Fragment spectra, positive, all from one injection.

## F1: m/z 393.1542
393.1536 = 100% "C20H25O8+ (precursor)", 202.0777 = 40%, 375.1447 = 20% "C20H23O7+", 347.1486 = 12% "C19H23O6+", 361.1298 = 10%, 315.1214 = 9%, 333.1308 = 9%, 357.1341 = 9% "C20H21O6+", 329.1376 = 9% "C19H21O5+", 287.1278 = 8% "C17H19O4+", 301.1425 = 8% "C18H21O4+", 269.1174 = 8% "C17H17O3+", 203.0836 = 8%, 259.0958 = 7% "C15H15O4+"
Annotation: Composition C20H25O8+; not identified further. Confidence 1.00. tR 303 s.

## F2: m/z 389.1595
389.1598 = 100% "C21H25O7+ (precursor)", 202.0777 = 58%, 371.1501 = 19%, 343.1540 = 14% "C20H23O5+", 203.0841 = 12%, 371.1139 = 11%, 329.1376 = 9% "C19H21O5+", 315.1216 = 9%, 343.1172 = 9% "C19H19O6+", 283.1323 = 9% "C18H19O3+", 255.1016 = 8% "C16H15O3+", 297.1485 = 8% "C19H21O3+", 311.1280 = 8% "C19H19O4+", 329.1010 = 7% "C18H17O6+"
Annotation: Composition C21H25O7+; not identified further. Confidence 0.99. tR 302 s.

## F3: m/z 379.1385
379.1379 = 100% "C19H23O8+ (precursor)", 202.0777 = 42%, 361.1290 = 20% "C19H21O7+", 333.1332 = 16% "C18H21O6+", 361.1655 = 15%, 287.1269 = 11% "C17H19O4+", 343.1536 = 10%, 273.1118 = 9% "C16H17O4+", 301.1065 = 9% "C17H17O5+", 315.1587 = 9%, 319.1147 = 9%, 347.1101 = 8%, 301.1426 = 8% "C18H21O4+", 259.0964 = 7% "C15H15O4+"
Annotation: Composition C19H23O8+; not identified further. Confidence 1.00. tR 303 s.

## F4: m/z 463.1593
463.1587 = 100% "C23H27O10+ (precursor)", 202.0777 = 42%, 445.1506 = 10% "C23H25O9+", 431.1365 = 8%, 445.1891 = 8%, 203.0856 = 6%, 427.1766 = 5%, 417.1554 = 5% "C22H25O8+", 385.1293 = 5% "C21H21O7+", 417.1932 = 5%, 399.1450 = 5% "C22H23O7+", 311.1285 = 4% "C19H19O4+", 413.1249 = 4%, 385.1655 = 4% "C22H25O6+"
Annotation: Best formula C23H26O10 as [M+H]+; not identified further. tR 304 s.

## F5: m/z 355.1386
202.0777 = 100%, 355.1337 = 45%, 277.1070 = 27% "C15H17O5+", 203.0842 = 20%, 337.1241 = 19%, 231.1017 = 14% "C14H15O3+", 217.0861 = 14% "C13H13O3+", 295.1350 = 13%, 291.1218 = 13% "C16H19O5+", 305.1007 = 13%, 235.0972 = 12% "C13H15O4+", 309.1498 = 12%, 259.0968 = 12% "C15H15O4+", 323.1127 = 12% "C16H19O7+"
Annotation: C17H23O8+; most likely C17H22O8 as [M+H]+. No structure assigned. Confidence 0.92. tR 304 s.

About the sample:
Listed for the study as a whole: Synechococcus, environmental samples
Instrument: Orbitrap Exploris 480
Method: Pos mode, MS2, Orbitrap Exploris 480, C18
Material: marine DOM extract only
Title: DOM Interlab Ring Trial LCMS - Lab 26
Keywords: LCMS, DOM, Algal, Interlab
MassIVE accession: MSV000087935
